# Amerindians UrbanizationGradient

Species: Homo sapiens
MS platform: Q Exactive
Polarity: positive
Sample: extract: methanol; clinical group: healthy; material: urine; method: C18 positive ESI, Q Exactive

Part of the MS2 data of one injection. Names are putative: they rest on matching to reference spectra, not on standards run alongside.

dict(Spectrum="F1", PrecursorMz=241.1182, RtS=45, Charge="1+", peaks=[(70.0655,29,"C4H8N+ (loss of C7H9NO4)"),(81.0337,13,"C5H5O+ (loss of C6H12N2O3)"),(84.0810,41,"C5H10N+ (loss of C6H7NO4)"),(123.0442,21,"C7H7O2+ (loss of C4H10N2O2)"),(127.0391,25,"C6H7O3+ (loss of C5H10N2O)"),(130.0500,16,"C5H8NO3+ (loss of C6H9NO)"),(134.0965,47,"C9H12N+ (loss of C2H5NO4)"),(138.0549,17,"C7H8NO2+ (loss of C4H9NO2)"),(162.0547,16,"C9H8NO2+ (loss of C2H9NO2)"),(165.0547,17,"C9H9O3+ (loss of C2H8N2O)"),(166.0495,22,"C8H8NO3+ (loss of C3H9NO)"),(177.0669,19,"C9H9N2O2+ (loss of C2H8O2)"),(177.1039,13),(178.0864,30,"C10H12NO2+ (loss of CH5NO2)"),(181.0849,14),(194.0809,18,"C10H12NO3+ (loss of CH5NO)"),(195.1134,22,"C10H15N2O2+ (loss of CH2O2)"),(205.0998,14),(222.1120,18),(223.1120,30),(224.0917,66,"C11H14NO4+ (loss of NH3)"),(241.1195,100,"C11H17N2O4+ precursor")])
Assignment: Composition C11H17N2O4+; not identified further. Estimated probability 0.98.

dict(Spectrum="F2", PrecursorMz=168.1018, RtS=46, Charge="1+", peaks=[(81.0338,100,"C5H5O+ (loss of C4H9NO)"),(82.0370,3),(94.0289,42,"C5H4NO+ (loss of C4H10O)"),(107.0856,3),(111.0442,3),(122.0602,3),(140.0706,3),(168.1020,16,"C9H14NO2+ precursor")])
Assignment: Composition C9H14NO2+; not identified further. Estimated probability 0.98.

dict(Spectrum="F3", PrecursorMz=240.0867, RtS=49, Charge="1+", peaks=[(81.0338,28,"C5H5O+ (loss of C6H9NO4)"),(84.0811,35,"C5H10N+ (loss of C6H4O5)"),(87.0443,37,"C4H7O2+ (loss of C7H7NO3)"),(91.0544,49,"C7H7+ (loss of C4H7NO5)"),(109.0285,26,"C6H5O2+ (loss of C5H9NO3)"),(109.0648,47,"C7H9O+ (loss of C4H5NO4)"),(134.0966,100,"C9H12N+ (loss of C2H2O5)"),(137.0602,40,"C8H9O2+ (loss of C3H5NO3)"),(138.0550,27,"C7H8NO2+ (loss of C4H6O3)"),(140.0343,65,"C6H6NO3+ (loss of C5H8O2)"),(154.0501,59,"C7H8NO3+ (loss of C4H6O2)"),(164.0705,27,"C9H10NO2+ (loss of C2H4O3)"),(165.0547,54,"C9H9O3+ (loss of C2H5NO2)"),(176.0706,26,"C10H10NO2+ (loss of CH2O2 + H2O)"),(193.1004,47),(194.0811,54,"C10H12NO3+ (loss of CH2O2)"),(204.0666,26,"C11H10NO3+ (loss of 2 H2O)"),(221.0954,28),(222.0751,41),(222.1122,51),(224.0918,47),(240.0864,63,"C11H14NO5+ precursor")])
Assignment: Ion C11H14NO5+, likely [M+H]+ of C11H13NO5; structure open. Class: Carboxylic acids and derivatives. Estimated probability 0.84.

dict(Spectrum="F4", PrecursorMz=287.1600, RtS=54, Charge="1+", peaks=[(81.0702,18,"C6H9+"),(84.0446,31,"C4H6NO+"),(85.0287,16,"C4H5O2+"),(85.0650,15,"C5H9O+"),(86.0967,25,"C5H12N+"),(95.0857,30,"C7H11+ (loss of C6H12N2O5)"),(99.0806,53,"C6H11O+ (loss of C7H12N2O4)"),(101.0711,20,"C4H9N2O+ (loss of C9H14O4)"),(123.0442,13,"C7H7O2+ (loss of C6H16N2O3)"),(123.0806,35,"C8H11O+ (loss of C5H12N2O4)"),(127.0503,16,"C5H7N2O2+ (loss of C8H16O3)"),(129.0660,33,"C5H9N2O2+ (loss of C8H14O3)"),(130.0501,100,"C5H8NO3+ (loss of C8H15NO2)"),(141.0911,29,"C8H13O2+ (loss of C5H10N2O3)"),(141.1024,41,"C7H13N2O+ (loss of C6H10O4)"),(147.0766,39,"C5H11N2O3+ (loss of C8H12O2)"),(158.1179,17,"C8H16NO2+ (loss of C5H7NO3)"),(169.0975,13,"C8H13N2O2+ (loss of C5H10O3)"),(211.1081,50,"C10H15N2O3+ (loss of C3H8O2)"),(240.1347,15),(269.1499,13,"C13H21N2O4+ (loss of H2O)"),(287.1624,13,"C13H23N2O5+ precursor")])
Assignment: Ion C13H23N2O5+, likely [M+H]+ of C13H22N2O5; structure open. Class: Carboxylic acids and derivatives. Estimated probability 0.92.

dict(Spectrum="F5", PrecursorMz=338.1351, RtS=55, Charge="1+", peaks=[(70.0291,9,"C3H4NO+"),(84.0446,3),(88.0395,4),(99.0555,4,"C4H7N2O+"),(100.0395,3),(105.0336,3),(120.0446,3),(120.0809,100,"C8H10N+"),(127.0504,17,"C5H7N2O2+"),(127.0755,7,"C7H11O2+"),(145.0609,18,"C5H9N2O3+ (loss of C10H11NO3)"),(162.0552,49,"C9H8NO2+ (loss of C6H12N2O4)"),(163.0393,8,"C9H7O3+ (loss of C6H13N3O3)"),(166.0865,58,"C9H12NO2+ (loss of C6H8N2O4)"),(173.0560,14,"C6H9N2O4+ (loss of C9H11NO2)"),(177.1025,9,"C10H13N2O+ (loss of C5H7NO5)"),(180.0639,3),(223.1082,10,"C11H15N2O3+ (loss of C4H5NO3)"),(235.1080,21,"C12H15N2O3+ (loss of C3H5NO3)"),(274.1185,19,"C14H16N3O3+ (loss of CH2O2 + H2O)"),(320.1229,4),(338.1321,3,"C15H20N3O6+ precursor")])
Assignment: Composition C15H20N3O6+; not identified further. Estimated probability 1.00.

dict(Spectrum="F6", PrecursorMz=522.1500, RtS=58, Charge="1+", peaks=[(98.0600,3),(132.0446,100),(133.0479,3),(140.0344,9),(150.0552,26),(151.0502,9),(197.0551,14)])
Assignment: No annotation.

dict(Spectrum="F7", PrecursorMz=142.0862, RtS=63, Charge="1+", peaks=[(55.0548,15,"C4H7+ (loss of C3H5NO2)"),(56.9653,13),(57.0704,27,"C4H9+ (loss of C3H3NO2)"),(67.0547,26,"C5H7+ (loss of C2H5NO2)"),(69.0703,60,"C5H9+ (loss of C2H3NO2)"),(71.0495,100,"C4H7O+ (loss of C3H5NO)"),(71.0859,43,"C5H11+ (loss of C2HNO2)"),(72.0529,14),(72.0811,97,"C4H10N+ (loss of C3H2O2)"),(73.0651,12,"C4H9O+ (loss of C3H3NO)"),(79.0545,13,"C6H7+ (loss of CH5NO2)"),(81.0701,34,"C6H9+ (loss of CH3NO2)"),(85.0650,25,"C5H9O+ (loss of C2H3NO)"),(95.0493,11,"C6H7O+ (loss of CH5NO)"),(95.0857,58),(97.0649,38,"C6H9O+ (loss of CH3NO)"),(99.0806,12,"C6H11O+ (loss of HNCO)"),(109.0286,18),(113.9639,15),(114.0915,54,"C6H12NO+ (loss of CO)"),(125.0599,19,"C7H9O2+ (loss of NH3)"),(142.0864,23,"C7H12NO2+ precursor")])
Assignment: Composition C7H12NO2+; not identified further. Estimated probability 1.00.

dict(Spectrum="F8", PrecursorMz=141.0547, RtS=65, Charge="1+", peaks=[(55.0548,3),(57.0705,2),(67.0547,19,"C5H7+ (loss of C2H2O3)"),(71.0495,100,"C4H7O+ (loss of C3H2O2)"),(71.0859,2),(72.0528,2),(72.0811,11),(79.0545,2),(81.0701,17),(83.0494,8,"C5H7O+ (loss of C2H2O2)"),(85.0650,3),(95.0128,2),(95.0492,9,"C6H7O+ (loss of CH2O2)"),(95.0856,32),(97.0649,4,"C6H9O+ (loss of CO2)"),(99.0441,7,"C5H7O2+ (loss of C2H2O)"),(99.0805,8),(109.0285,3),(113.0598,7,"C6H9O2+ (loss of CO)"),(114.0915,4),(123.0805,4),(141.0549,6,"C7H9O3+ precursor")])
Assignment: Composition C7H9O3+; not identified further. Estimated probability 1.00.

dict(Spectrum="F9", PrecursorMz=294.1000, RtS=70, Charge="1+", peaks=[(84.0447,27,"C4H6NO+"),(88.0395,28,"C3H6NO2+"),(100.0759,47,"C5H10NO+ (loss of C6H10O5S)"),(105.0337,31,"C7H5O+ (loss of C4H15NO5S)"),(113.0598,14,"C6H9O2+ (loss of C5H11NO4S)"),(120.0810,27,"C8H10N+ (loss of C3H10O6S)"),(122.0270,18,"C3H8NO2S+ (loss of C8H12O4)"),(130.0501,100,"C5H8NO3+ (loss of C6H12O3S)"),(136.0759,17,"C8H10NO+ (loss of C3H10O5S)"),(137.0599,94,"C8H9O2+ (loss of C3H11NO4S)"),(151.0757,21,"C9H11O2+ (loss of C2H9NO4S)"),(155.0706,32,"C8H11O3+ (loss of C3H9NO3S)"),(169.1337,32),(173.0813,25,"C8H13O4+ (loss of C3H7NO2S)"),(210.0440,18,"C6H12NO5S+ (loss of C5H8O)"),(215.0737,14,"C10H15O3S+ (loss of CH5NO3)"),(219.0921,16),(236.0232,14,"C7H10NO6S+ (loss of C4H10)"),(254.0339,22),(263.0816,97),(277.0741,21,"C11H17O6S+ (loss of NH3)"),(294.0993,15,"C11H20NO6S+ precursor")])
Assignment: Ion C11H20NO6S+, likely [M+H]+ of C11H19NO6S; structure open. Estimated probability 0.92.

dict(Spectrum="F10", PrecursorMz=198.1128, RtS=70, Charge="1+", peaks=[(81.0338,55,"C5H5O+ (loss of C5H11NO2)"),(81.0702,29,"C6H9+ (loss of C4H7NO3)"),(93.0700,52,"C7H9+ (loss of C3H7NO3)"),(95.0857,48,"C7H11+ (loss of C3H5NO3)"),(105.0337,100,"C7H5O+ (loss of C3H11NO2)"),(122.0319,45),(134.0965,65),(135.0807,53,"C9H11O+ (loss of CH5NO2)"),(135.1169,27),(140.1071,39),(145.1014,33),(151.0864,28),(152.1071,40,"C9H14NO+ (loss of CH2O2)"),(153.0551,27,"C8H9O3+ (loss of C2H7N)"),(153.1272,32),(153.1387,64),(163.0757,37,"C10H11O2+ (loss of H2O + NH3)"),(163.1119,38),(180.0654,30),(180.1011,31),(181.1219,42),(198.1123,74,"C10H16NO3+ precursor")])
Assignment: Composition C10H16NO3+; not identified further. Estimated probability 0.98.

dict(Spectrum="F11", PrecursorMz=265.1198, RtS=77, Charge="1+", peaks=[(83.0606,4,"C4H7N2+ (loss of C9H10O4)"),(84.0446,20,"C4H6NO+ (loss of C9H11NO3)"),(91.0543,15,"C7H7+ (loss of C6H10N2O4)"),(101.0711,4),(120.0445,7,"C7H6NO+ (loss of C6H11NO3)"),(129.0660,12,"C5H9N2O2+ (loss of C8H8O2)"),(130.0500,100,"C5H8NO3+ (loss of C8H9NO)"),(132.0445,21,"C8H6NO+ (loss of C5H11NO3)"),(134.0602,3),(136.0759,16,"C8H10NO+ (loss of C5H7NO3)"),(147.0766,11,"C5H11N2O3+ (loss of C8H6O)"),(162.0552,8,"C9H8NO2+ (loss of C4H9NO2)"),(247.0865,17),(248.0908,4)])
Assignment: Ion C13H17N2O4+, likely [M+H]+ of C13H16N2O4; structure open. Estimated probability 0.79.
Possible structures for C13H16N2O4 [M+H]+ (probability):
Phenylacetylglutamine, NC(=O)CCC(NC(=O)Cc1ccccc1)C(=O)O 0.10
none of these 0.90

dict(Spectrum="F12", PrecursorMz=340.1498, RtS=83, Charge="1+", peaks=[(56.0501,9,"C3H6N+"),(76.0760,17,"C3H10NO+"),(85.0286,5,"C4H5O2+"),(105.0337,8,"C7H5O+"),(120.0808,6,"C8H10N+"),(132.0446,7,"C8H6NO+"),(146.0601,7,"C9H8NO+ (loss of C6H14N2O5)"),(164.0708,47,"C9H10NO2+ (loss of C6H12N2O4)"),(177.1024,7,"C10H13N2O+ (loss of C5H9NO5)"),(205.0975,6,"C11H13N2O2+ (loss of C4H9NO4)"),(221.0925,51,"C11H13N2O3+ (loss of C4H9NO3)"),(223.1083,5,"C11H15N2O3+ (loss of C4H7NO3)"),(233.0924,35,"C12H13N2O3+ (loss of C3H9NO3)"),(235.1080,8,"C12H15N2O3+ (loss of C3H7NO3)"),(239.1029,46,"C11H15N2O4+ (loss of C4H7NO2)"),(251.1028,53,"C12H15N2O4+ (loss of C3H7NO2)"),(276.1342,21,"C14H18N3O3+ (loss of CH2O2 + H2O)"),(277.1174,15,"C14H17N2O4+ (loss of CH5NO2)"),(294.1446,45,"C14H20N3O4+ (loss of CH2O2)"),(304.1290,12,"C15H18N3O4+ (loss of 2 H2O)"),(322.1397,49,"C15H20N3O5+ (loss of H2O)"),(340.1506,100,"C15H22N3O6+ precursor")])
Assignment: Ion C15H22N3O6+, likely [M+H]+ of C15H21N3O6; structure open. Estimated probability 0.84.

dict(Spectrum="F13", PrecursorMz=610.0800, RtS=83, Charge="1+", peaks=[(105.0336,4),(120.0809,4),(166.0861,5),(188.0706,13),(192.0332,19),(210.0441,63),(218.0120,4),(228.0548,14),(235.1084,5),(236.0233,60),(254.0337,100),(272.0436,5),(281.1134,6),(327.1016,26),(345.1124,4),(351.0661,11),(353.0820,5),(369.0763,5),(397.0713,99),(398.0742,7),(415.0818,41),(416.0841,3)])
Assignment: Unknown.

dict(Spectrum="F14", PrecursorMz=199.1447, RtS=84, Charge="1+", peaks=[(91.0544,4,"C7H7+ (loss of C3H12N2O2)"),(93.0700,8,"C7H9+ (loss of C3H10N2O2)"),(95.0493,4,"C6H7O+ (loss of C4H12N2O)"),(97.0762,6,"C5H9N2+ (loss of C5H10O2)"),(105.0337,18,"C7H5O+ (loss of C3H14N2O)"),(107.0857,4,"C8H11+ (loss of C2H8N2O2)"),(111.0918,3,"C6H11N2+ (loss of C4H8O2)"),(117.0700,5,"C9H9+ (loss of CH10N2O2)"),(121.0649,3,"C8H9O+ (loss of C2H10N2O)"),(135.0806,16,"C9H11O+ (loss of CH8N2O)"),(139.1230,3,"C8H15N2+ (loss of C2H4O2)"),(140.0469,3),(140.1071,20,"C8H14NO+ (loss of C2H5NO)"),(153.0550,6),(153.0914,5,"C9H13O2+ (loss of CH6N2)"),(153.1388,49,"C9H17N2+ (loss of CH2O2)"),(154.0865,4,"C8H12NO2+ (loss of C2H7N)"),(157.1338,5,"C8H17N2O+ (loss of C2H2O)"),(163.0755,10),(180.1016,3),(181.0854,5),(199.1443,100,"C10H19N2O2+ precursor")])
Assignment: Composition C10H19N2O2+; not identified further. Estimated probability 0.91.

dict(Spectrum="F15", PrecursorMz=225.0866, RtS=86, Charge="1+", peaks=[(60.0449,8,"C2H6NO+ (loss of C8H7NO3)"),(71.0495,2),(88.0395,6,"C3H6NO2+ (loss of C7H7NO2)"),(91.0544,14,"C7H7+ (loss of C3H6N2O4)"),(105.0336,3),(106.0500,19,"C3H8NO3+ (loss of C7H5NO)"),(107.0481,2),(113.0598,4,"C6H9O2+ (loss of C4H4N2O2)"),(130.0501,2),(133.0760,8,"C8H9N2+ (loss of C2H4O4)"),(137.0711,3),(149.0600,2),(151.0392,25,"C8H7O3+ (loss of C2H6N2O)"),(164.1069,3),(165.0661,4),(179.0697,3),(179.0817,11,"C9H11N2O2+ (loss of CH2O2)"),(207.0767,100,"C10H11N2O3+ (loss of H2O)"),(208.0795,5),(225.0871,13,"C10H13N2O4+ precursor")])
Assignment: Ion C10H13N2O4+, likely [M+H]+ of C10H12N2O4; structure open. Estimated probability 0.92.
Possible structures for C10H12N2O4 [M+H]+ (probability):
3-[5-(2-carboxyethyl)pyrazin-2-yl]propanoic acid, O=C(O)CCc1cnc(CCC(=O)O)cn1 0.44
none of these 0.56

dict(Spectrum="F16", PrecursorMz=166.1231, RtS=103, Charge="1+", peaks=[(71.0859,15,"C5H11+ (loss of C5H5NO)"),(93.0700,2),(96.0445,100,"C5H6NO+ (loss of C5H10)"),(97.0479,3),(107.0857,3),(166.1229,99,"C10H16NO+ precursor")])
Assignment: Composition C10H16NO+; not identified further. Estimated probability 0.99.

dict(Spectrum="F17", PrecursorMz=232.1183, RtS=107, Charge="1+", peaks=[(55.0548,10,"C4H7+ (loss of C6H11NO5)"),(69.0703,13,"C5H9+ (loss of C5H9NO5)"),(76.0397,14,"C2H6NO2+ (loss of C8H12O3)"),(83.0858,50,"C6H11+ (loss of C4H7NO5)"),(86.0966,23),(100.0395,6),(101.0235,7),(107.0857,7),(110.0602,11),(111.0806,30,"C7H11O+ (loss of C3H7NO4)"),(123.0806,6,"C8H11O+ (loss of C2H7NO4)"),(129.0912,7,"C7H13O2+ (loss of C3H5NO3)"),(130.0501,7),(139.0755,11,"C8H11O2+ (loss of C2H7NO3)"),(140.1071,10,"C8H14NO+ (loss of C2H4O4)"),(151.0757,6,"C9H11O2+ (loss of CH7NO3)"),(152.0708,26),(157.0863,28,"C8H13O3+ (loss of C2H5NO2)"),(168.1022,64,"C9H14NO2+ (loss of CH2O2 + H2O)"),(175.0968,100,"C8H15O4+ (loss of C2H3NO)"),(186.1127,61,"C9H16NO3+ (loss of CH2O2)"),(214.1076,42,"C10H16NO4+ (loss of H2O)")])
Assignment: [M+H]+ of Suberyl glycine (C10H17NO5); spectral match. O=C(O)CCCCCCC(=O)NCC(=O)O No standard was run, so an isomer is possible.

dict(Spectrum="F18", PrecursorMz=214.1076, RtS=108, Charge="1+", peaks=[(55.0184,6,"C3H3O+ (loss of C7H13NO3)"),(55.0548,5,"C4H7+ (loss of C6H9NO4)"),(69.0703,7,"C5H9+ (loss of C5H7NO4)"),(83.0858,32,"C6H11+ (loss of C4H5NO4)"),(91.0543,5,"C7H7+ (loss of C3H9NO4)"),(93.0700,5,"C7H9+ (loss of C3H7NO4)"),(107.0493,16,"C7H7O+ (loss of C3H9NO3)"),(111.0806,25,"C7H11O+ (loss of C3H5NO3)"),(123.0806,7,"C8H11O+ (loss of C2H5NO3)"),(129.0911,6,"C7H13O2+ (loss of C3H3NO2)"),(139.0755,10,"C8H11O2+ (loss of C2H5NO2)"),(140.1071,8,"C8H14NO+ (loss of C2H2O3)"),(151.0756,8,"C9H11O2+ (loss of CH5NO2)"),(153.0549,100,"C8H9O3+ (loss of C2H7NO)"),(154.0583,21),(157.0862,20,"C8H13O3+ (loss of C2H3NO)"),(167.0706,7,"C9H11O3+ (loss of CH5NO)"),(168.1021,32,"C9H14NO2+ (loss of CH2O2)"),(175.0968,77,"C8H15O4+ (loss of C2HN)"),(186.1127,14,"C9H16NO3+ (loss of CO)"),(195.0655,12),(214.1079,6,"C10H16NO4+ precursor")])
Assignment: Composition C10H16NO4+; not identified further. Estimated probability 1.00.

dict(Spectrum="F19", PrecursorMz=253.1192, RtS=109, Charge="1+", peaks=[(82.0654,19,"C5H8N+ (loss of C7H9NO4)"),(84.0810,28,"C5H10N+ (loss of C7H7NO4)"),(96.0445,30,"C5H6NO+ (loss of C7H11NO3)"),(105.0337,7,"C7H5O+ (loss of C5H12N2O3)"),(117.0337,5,"C8H5O+ (loss of C4H12N2O3)"),(120.0810,3),(124.0760,5,"C7H10NO+ (loss of C5H7NO3)"),(128.0708,25,"C6H10NO2+ (loss of C6H7NO2)"),(130.0864,5,"C6H12NO2+ (loss of C6H5NO2)"),(137.0599,5,"C8H9O2+ (loss of C4H8N2O2)"),(145.0286,42,"C9H5O2+ (loss of C3H12N2O2)"),(146.0320,9),(148.0758,5,"C9H10NO+ (loss of C3H7NO3)"),(149.0599,4),(165.1026,10,"C9H13N2O+ (loss of C3H4O3)"),(166.0865,38,"C9H12NO2+ (loss of C3H5NO2)"),(177.0549,100,"C10H9O3+ (loss of C2H8N2O)"),(178.0583,24),(207.1141,4,"C11H15N2O2+ (loss of CH2O2)"),(208.0973,4),(211.1081,7,"C10H15N2O3+ (loss of C2H2O)"),(253.1186,6,"C12H17N2O4+ precursor")])
Assignment: Composition C12H17N2O4+; not identified further. Estimated probability 0.99.

dict(Spectrum="F20", PrecursorMz=257.1862, RtS=109, Charge="1+", peaks=[(70.0655,8,"C4H8N+ (loss of C9H17NO3)"),(72.0811,3),(84.0809,2),(98.0965,100,"C6H12N+ (loss of C7H13NO3)"),(99.0997,2),(114.0915,6,"C6H12NO+ (loss of C7H13NO2)"),(116.0707,32,"C5H10NO2+ (loss of C8H15NO)"),(137.0599,3),(177.0547,2),(257.1860,41,"C13H25N2O3+ precursor")])
Assignment: Ion C13H25N2O3+, likely [M+H]+ of C13H24N2O3; structure open. Class: Carboxylic acids and derivatives. Estimated probability 0.93.

dict(Spectrum="F21", PrecursorMz=217.1084, RtS=112, Charge="1+", peaks=[(79.0545,12,"C6H7+ (loss of C4H10O5)"),(85.0286,9),(86.0966,6),(91.0544,22,"C7H7+ (loss of C3H10O5)"),(93.0700,40,"C7H9+ (loss of C3H8O5)"),(107.0493,17),(107.0857,16,"C8H11+ (loss of C2H6O5)"),(117.0700,30,"C9H9+ (loss of CH8O5)"),(119.0857,6,"C9H11+ (loss of CH6O5)"),(121.0649,15,"C8H9O+ (loss of C2H8O4)"),(135.0806,100,"C9H11O+ (loss of CH6O4)"),(139.0755,6),(144.0809,22),(145.0650,15,"C10H9O+ (loss of H8O4)"),(153.0912,13,"C9H13O2+ (loss of CH2O2 + H2O)"),(155.0704,4),(163.0756,95,"C10H11O2+ (loss of 3 H2O)"),(164.0790,5),(172.1334,4),(181.0861,19,"C10H13O3+ (loss of 2 H2O)"),(198.0586,6),(199.0966,48,"C10H15O4+ (loss of H2O)")])
Assignment: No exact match. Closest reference: Hydroxysebacic acid, O=C(O)CCCCCCC(O)CC(=O)O ([M+H]+ 219.1227), shifted by -2.0157 (-H2). 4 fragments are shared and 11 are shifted. Likely C10H16O5, observed as [M+H]+. The formula is firmer than the structure.

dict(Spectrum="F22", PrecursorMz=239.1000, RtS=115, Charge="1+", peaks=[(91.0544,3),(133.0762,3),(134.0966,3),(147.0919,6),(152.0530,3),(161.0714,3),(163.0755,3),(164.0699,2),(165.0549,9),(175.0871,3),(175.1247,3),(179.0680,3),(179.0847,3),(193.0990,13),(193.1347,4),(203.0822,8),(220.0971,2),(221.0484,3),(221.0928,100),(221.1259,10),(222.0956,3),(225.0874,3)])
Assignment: Not annotated.

dict(Spectrum="F23", PrecursorMz=262.1285, RtS=116, Charge="1+", peaks=[(57.0704,5,"C4H9+"),(70.0655,3),(73.0288,4),(76.0396,5,"C2H6NO2+ (loss of C9H14O4)"),(81.0701,4),(84.0446,6,"C4H6NO+ (loss of C7H14O5)"),(98.0237,5,"C4H4NO2+ (loss of C7H16O4)"),(100.0395,4,"C4H6NO2+ (loss of C7H14O4)"),(116.0343,7,"C4H6NO3+ (loss of C7H14O3)"),(116.0707,20,"C5H10NO2+ (loss of C6H10O4)"),(120.0809,18,"C8H10N+ (loss of C3H10O6)"),(124.0758,8,"C7H10NO+ (loss of C4H10O5)"),(130.0500,4),(132.1020,4,"C6H14NO2+ (loss of C5H6O4)"),(142.0864,10,"C7H12NO2+ (loss of C4H8O4)"),(157.0762,4),(170.0450,21),(171.0483,3),(184.0970,13,"C9H14NO3+ (loss of C2H6O3)"),(202.1075,100,"C9H16NO4+ (loss of C2H4O2)"),(203.1105,4),(226.1441,5)])
Assignment: Ion C11H20NO6+, likely [M+H]+ of C11H19NO6; structure open. Estimated probability 0.95.
Possible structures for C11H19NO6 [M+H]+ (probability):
CC(=O)OCC(C)(C)C(O)C(=O)NCCC(=O)O (in silico) 0.12
CC(=O)OC(=O)CCNC(=O)C(O)C(C)(C)CO 0.05
none of these 0.83

dict(Spectrum="F24", PrecursorMz=572.2349, RtS=121, Charge="1+", peaks=[(131.0493,9,"C9H7O+"),(137.0600,48,"C8H9O2+"),(141.0184,5,"C6H5O4+"),(151.0756,4,"C9H11O2+"),(161.0602,12,"C10H9O2+"),(163.0757,85,"C10H11O2+"),(164.0795,4),(169.0653,4,"C12H9O+"),(175.0756,38,"C11H11O2+"),(177.0913,100,"C11H13O2+"),(178.0950,4),(187.0757,7,"C12H11O2+"),(189.0914,6,"C12H13O2+"),(193.0862,7,"C11H13O3+"),(201.0913,6,"C13H13O2+"),(219.1020,24,"C13H15O3+"),(237.1125,29,"C13H17O4+"),(293.1170,3),(299.1276,43,"C18H19O4+"),(325.1436,59),(326.1462,6),(343.1554,7,"C20H23O5+")])
Assignment: Ion C26H38NO13+, likely [M+NH4]+ of C26H34O13; structure open. Estimated probability 0.99.

dict(Spectrum="F25", PrecursorMz=287.1607, RtS=123, Charge="1+", peaks=[(70.0656,16,"C4H8N+"),(72.0812,14,"C4H10N+"),(85.0287,10,"C4H5O2+"),(107.0858,4,"C8H11+ (loss of C5H12N2O5)"),(116.0708,100,"C5H10NO2+ (loss of C8H13NO3)"),(117.0747,2),(125.0600,3),(125.0964,5,"C8H13O+ (loss of C5H10N2O4)"),(130.0506,4),(130.0653,12,"C9H8N+ (loss of C4H15NO5)"),(137.0599,4),(144.1022,40,"C7H14NO2+ (loss of C6H9NO3)"),(158.0605,9,"C10H8NO+ (loss of C3H15NO4)"),(167.0707,7,"C9H11O3+ (loss of C4H12N2O2)"),(172.0972,4,"C8H14NO3+ (loss of C5H9NO2)"),(198.0526,3),(213.0761,2)])
Assignment: Ion C13H23N2O5+, likely [M+H]+ of C13H22N2O5; structure open. Class: Carboxylic acids and derivatives. Estimated probability 0.98.
Possible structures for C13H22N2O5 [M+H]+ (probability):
CC(O)C(=O)NC(C(=O)N1CCCC1C(=O)O)C(C)C (in silico) 0.13
none of these 0.87
